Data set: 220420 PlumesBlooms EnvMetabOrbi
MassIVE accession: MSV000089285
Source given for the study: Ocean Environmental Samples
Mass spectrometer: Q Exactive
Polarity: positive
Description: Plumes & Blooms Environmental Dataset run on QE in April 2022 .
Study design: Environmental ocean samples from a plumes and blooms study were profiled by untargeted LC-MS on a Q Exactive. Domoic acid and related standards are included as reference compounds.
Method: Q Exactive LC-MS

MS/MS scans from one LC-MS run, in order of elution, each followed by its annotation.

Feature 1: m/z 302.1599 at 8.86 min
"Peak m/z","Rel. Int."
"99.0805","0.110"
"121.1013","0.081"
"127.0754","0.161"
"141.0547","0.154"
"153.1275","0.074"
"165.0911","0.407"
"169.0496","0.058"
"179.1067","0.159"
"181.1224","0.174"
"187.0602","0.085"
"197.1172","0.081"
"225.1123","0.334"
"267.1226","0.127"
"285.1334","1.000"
Likely formula C14H20O6 ([M+NH4]+, ion C14H24NO6+).
Fragment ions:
- m/z 99.0805 C6H11O+
- m/z 121.1013 C9H13+
- m/z 127.0754 C7H11O2+
- m/z 141.0547 C7H9O3+
- m/z 153.1275 C10H17O+
- m/z 165.0911 C10H13O2+
- m/z 169.0496 C8H9O4+
- m/z 179.1067 C11H15O2+
- m/z 181.1224 C11H17O2+
- m/z 187.0602 C8H11O5+
- m/z 197.1172 C11H17O3+
- m/z 225.1123 C12H17O4+ (loss of C2H7NO2)
- m/z 267.1226 C14H19O5+ (loss of H2O + NH3)
- m/z 285.1334 C14H21O6+ (loss of NH3)

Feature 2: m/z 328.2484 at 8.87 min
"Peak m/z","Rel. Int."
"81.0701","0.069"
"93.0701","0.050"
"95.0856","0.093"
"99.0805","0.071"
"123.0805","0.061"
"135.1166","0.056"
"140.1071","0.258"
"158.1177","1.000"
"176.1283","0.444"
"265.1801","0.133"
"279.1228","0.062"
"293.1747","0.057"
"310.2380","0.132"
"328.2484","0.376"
The ion is C18H34NO4+.
Fragment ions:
- m/z 81.0701 C6H9+
- m/z 93.0701 C7H9+
- m/z 95.0856 C7H11+
- m/z 99.0805 C6H11O+
- m/z 123.0805 C8H11O+
- m/z 135.1166 C10H15+
- m/z 140.1071 C8H14NO+
- m/z 158.1177 C8H16NO2+
- m/z 176.1283 C8H18NO3+
- m/z 265.1801 C16H25O3+ (loss of C2H9NO)
- m/z 310.2380 C18H32NO3+ (loss of H2O)
- m/z 328.2484 precursor

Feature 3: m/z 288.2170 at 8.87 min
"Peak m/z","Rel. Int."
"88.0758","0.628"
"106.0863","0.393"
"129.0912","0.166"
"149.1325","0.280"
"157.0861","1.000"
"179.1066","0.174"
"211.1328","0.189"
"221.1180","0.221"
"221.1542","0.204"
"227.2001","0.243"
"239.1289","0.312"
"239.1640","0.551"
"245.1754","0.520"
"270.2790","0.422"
The ion is C15H30NO4+.
Fragment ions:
- m/z 129.0912 C7H13O2+
- m/z 149.1325 C11H17+
- m/z 157.0861 C8H13O3+
- m/z 211.1328 C12H19O3+ (loss of C3H11NO)
- m/z 221.1542 C14H21O2+ (loss of CH9NO2)
- m/z 227.2001 C14H27O2+ (loss of CH3NO2)
- m/z 239.1640 C14H23O3+ (loss of CH7NO)
- m/z 245.1754 C13H25O4+ (loss of C2H5N)

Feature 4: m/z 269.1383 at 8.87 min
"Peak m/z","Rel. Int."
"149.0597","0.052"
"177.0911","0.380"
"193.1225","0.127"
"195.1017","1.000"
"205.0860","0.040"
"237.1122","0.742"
The ion is C14H21O5+.
Fragment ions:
- m/z 149.0597 C9H9O2+
- m/z 177.0911 C11H13O2+ (loss of C3H8O3)
- m/z 193.1225 C12H17O2+ (loss of C2H4O3)
- m/z 195.1017 C11H15O3+ (loss of C3H6O2)
- m/z 205.0860 C12H13O3+ (loss of C2H8O2)
- m/z 237.1122 C13H17O4+ (loss of CH4O)

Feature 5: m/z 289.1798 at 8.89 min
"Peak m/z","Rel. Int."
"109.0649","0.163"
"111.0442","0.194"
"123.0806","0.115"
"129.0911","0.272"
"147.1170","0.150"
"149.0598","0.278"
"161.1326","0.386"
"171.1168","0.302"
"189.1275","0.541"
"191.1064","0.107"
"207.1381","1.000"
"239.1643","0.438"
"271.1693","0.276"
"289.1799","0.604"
The ion is C18H25O3+.
Fragment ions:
- m/z 109.0649 C7H9O+
- m/z 111.0442 C6H7O2+
- m/z 123.0806 C8H11O+
- m/z 129.0911 C7H13O2+
- m/z 147.1170 C11H15+
- m/z 149.0598 C9H9O2+
- m/z 161.1326 C12H17+
- m/z 171.1168 C13H15+
- m/z 189.1275 C13H17O+
- m/z 191.1064 C12H15O2+ (loss of C6H10O)
- m/z 207.1381 C13H19O2+ (loss of C5H6O)
- m/z 239.1643 C14H23O3+ (loss of C4H2)
- m/z 271.1693 C18H23O2+ (loss of H2O)
- m/z 289.1799 precursor

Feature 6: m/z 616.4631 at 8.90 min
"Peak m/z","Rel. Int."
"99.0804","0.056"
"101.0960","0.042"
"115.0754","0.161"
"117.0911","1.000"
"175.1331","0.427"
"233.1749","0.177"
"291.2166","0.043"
[M+NH4]+ of C30H62O11: PPG (10), CC(O)COC(C)COC(C)COC(C)COC(C)COC(C)COC(C)COC(C)COC(C)COC(C)CO, or an isomer much like it. Class: Organooxygen compounds.
Ranked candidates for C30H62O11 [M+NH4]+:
- PPG (10), CC(O)COC(C)COC(C)COC(C)COC(C)COC(C)COC(C)COC(C)COC(C)COC(C)CO (0.48)
- CC(O)COC(C)COC(C)COC(C)COC(C)COCC(C)OCC(C)OCC(C)OCC(C)OCC(C)O (0.10)
- something else (0.42)
Fragment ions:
- m/z 99.0804 C6H11O+
- m/z 101.0960 C6H13O+
- m/z 115.0754 C6H11O2+
- m/z 117.0911 C6H13O2+
- m/z 175.1331 C9H19O3+
- m/z 233.1749 C12H25O4+
- m/z 291.2166 C15H31O5+

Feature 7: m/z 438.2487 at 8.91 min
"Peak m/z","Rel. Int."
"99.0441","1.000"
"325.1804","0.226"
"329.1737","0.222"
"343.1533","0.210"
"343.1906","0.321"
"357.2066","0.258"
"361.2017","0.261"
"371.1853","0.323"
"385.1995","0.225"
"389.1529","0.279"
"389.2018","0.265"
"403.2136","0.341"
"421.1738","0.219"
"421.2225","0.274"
Likely formula C23H32O7 ([M+NH4]+, ion C23H36NO7+).
Fragment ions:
- m/z 99.0441 C5H7O2+
- m/z 325.1804 C21H25O3+
- m/z 343.1533 C20H23O5+ (loss of C3H13NO2)
- m/z 343.1906 C21H27O4+ (loss of C2H9NO3)
- m/z 357.2066 C22H29O4+ (loss of CH7NO3)
- m/z 361.2017 C21H29O5+ (loss of C2H7NO2)
- m/z 371.1853 C22H27O5+ (loss of CH9NO2)
- m/z 421.2225 C23H33O7+ (loss of NH3)

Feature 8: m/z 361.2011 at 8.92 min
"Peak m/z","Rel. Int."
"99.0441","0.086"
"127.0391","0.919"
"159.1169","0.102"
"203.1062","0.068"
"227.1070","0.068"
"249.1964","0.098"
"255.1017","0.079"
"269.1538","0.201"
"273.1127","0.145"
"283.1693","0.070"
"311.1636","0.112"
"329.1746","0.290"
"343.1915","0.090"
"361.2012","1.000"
The ion is C21H29O5+.
Fragment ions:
- m/z 99.0441 C5H7O2+
- m/z 127.0391 C6H7O3+
- m/z 159.1169 C12H15+
- m/z 203.1062 C13H15O2+
- m/z 227.1070 C15H15O2+
- m/z 269.1538 C18H21O2+ (loss of C3H8O3)
- m/z 273.1127 C16H17O4+ (loss of C5H12O)
- m/z 283.1693 C19H23O2+ (loss of C2H6O3)
- m/z 311.1636 C20H23O3+ (loss of CH6O2)
- m/z 329.1746 C20H25O4+ (loss of CH4O)
- m/z 343.1915 C21H27O4+ (loss of H2O)
- m/z 361.2012 precursor

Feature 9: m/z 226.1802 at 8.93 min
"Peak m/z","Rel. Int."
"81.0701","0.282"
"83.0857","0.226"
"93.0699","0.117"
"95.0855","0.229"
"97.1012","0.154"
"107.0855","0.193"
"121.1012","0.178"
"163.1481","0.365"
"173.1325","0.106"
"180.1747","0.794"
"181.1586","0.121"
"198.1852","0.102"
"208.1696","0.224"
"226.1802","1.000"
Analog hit: Brassylic acid | O=C(O)CCCCCCCCCCCC(=O)O | [M+H-H2O]+ | delta -0.9840 | +HN -O. 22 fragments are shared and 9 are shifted. Ion formula C13H24NO2+. Suggests O replaced by NH (such as acid to amide). The formula is firmer than the structure.
Fragment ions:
- m/z 81.0701 C6H9+
- m/z 83.0857 C6H11+
- m/z 93.0699 C7H9+
- m/z 95.0855 C7H11+
- m/z 97.1012 C7H13+
- m/z 107.0855 C8H11+
- m/z 121.1012 C9H13+
- m/z 163.1481 C12H19+ (loss of CH5NO2)
- m/z 173.1325 C13H17+ (loss of 2 H2O + NH3)
- m/z 180.1747 C12H22N+ (loss of CH2O2)
- m/z 181.1586 C12H21O+ (loss of CH3NO)
- m/z 208.1696 C13H22NO+ (loss of H2O)
- m/z 226.1802 precursor

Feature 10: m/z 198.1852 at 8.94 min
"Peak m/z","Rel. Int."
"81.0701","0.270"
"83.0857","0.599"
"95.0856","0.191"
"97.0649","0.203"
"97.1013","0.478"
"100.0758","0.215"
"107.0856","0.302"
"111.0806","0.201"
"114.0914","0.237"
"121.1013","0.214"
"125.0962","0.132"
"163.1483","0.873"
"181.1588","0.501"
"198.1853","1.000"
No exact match. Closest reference: 3-hydroxylauric acid, CCCCCCCCCC(O)CC(=O)O ([M+H-H2O]+ 199.1693), shifted by -0.9840 (+HN -O). (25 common, 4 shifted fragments) That gives C12H24NO+. Likely change: O replaced by NH (such as acid to amide).
Fragment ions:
- m/z 81.0701 C6H9+
- m/z 83.0857 C6H11+
- m/z 95.0856 C7H11+
- m/z 97.0649 C6H9O+
- m/z 97.1013 C7H13+
- m/z 100.0758 C5H10NO+ (loss of C7H14)
- m/z 107.0856 C8H11+ (loss of C4H13NO)
- m/z 111.0806 C7H11O+ (loss of C5H13N)
- m/z 114.0914 C6H12NO+ (loss of C6H12)
- m/z 121.1013 C9H13+ (loss of C3H11NO)
- m/z 125.0962 C8H13O+ (loss of C4H11N)
- m/z 163.1483 C12H19+ (loss of H2O + NH3)
- m/z 181.1588 C12H21O+ (loss of NH3)
- m/z 198.1853 precursor

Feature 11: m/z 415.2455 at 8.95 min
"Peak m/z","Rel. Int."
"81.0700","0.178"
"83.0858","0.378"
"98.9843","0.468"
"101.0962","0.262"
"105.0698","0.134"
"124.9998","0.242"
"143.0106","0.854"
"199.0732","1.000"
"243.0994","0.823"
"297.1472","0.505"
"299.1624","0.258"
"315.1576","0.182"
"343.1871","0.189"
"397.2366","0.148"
C18H39O8P, [M+H]+: CCCCOCCOP(=O)(OCCOCCCC)OCCOCCC(C)O or an isomer (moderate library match).
Fragment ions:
- m/z 81.0700 C6H9+
- m/z 83.0858 C6H11+
- m/z 98.9843 H4O4P+
- m/z 101.0962 C6H13O+
- m/z 124.9998 C2H6O4P+
- m/z 143.0106 C2H8O5P+
- m/z 199.0732 C6H16O5P+
- m/z 243.0994 C8H20O6P+
- m/z 297.1472 C12H26O6P+
- m/z 299.1624 C12H28O6P+
- m/z 315.1576 C12H28O7P+
- m/z 343.1871 C14H32O7P+ (loss of C4H8O)
- m/z 397.2366 C18H38O7P+ (loss of H2O)

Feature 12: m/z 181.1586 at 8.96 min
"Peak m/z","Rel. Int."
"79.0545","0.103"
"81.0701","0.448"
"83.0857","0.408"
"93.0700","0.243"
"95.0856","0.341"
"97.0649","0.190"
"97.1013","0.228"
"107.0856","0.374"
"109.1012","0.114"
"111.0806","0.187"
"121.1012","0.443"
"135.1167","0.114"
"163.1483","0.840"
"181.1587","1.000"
The ion is C12H21O+. May be an in-source fragment of 10.
Fragment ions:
- m/z 79.0545 C6H7+
- m/z 81.0701 C6H9+
- m/z 83.0857 C6H11+ (loss of C6H10O)
- m/z 93.0700 C7H9+ (loss of C5H12O)
- m/z 95.0856 C7H11+ (loss of C5H10O)
- m/z 97.0649 C6H9O+ (loss of C6H12)
- m/z 97.1013 C7H13+ (loss of C5H8O)
- m/z 107.0856 C8H11+ (loss of C4H10O)
- m/z 109.1012 C8H13+ (loss of C4H8O)
- m/z 111.0806 C7H11O+ (loss of C5H10)
- m/z 121.1012 C9H13+ (loss of C3H8O)
- m/z 135.1167 C10H15+ (loss of C2H6O)
- m/z 163.1483 C12H19+ (loss of H2O)
- m/z 181.1587 precursor
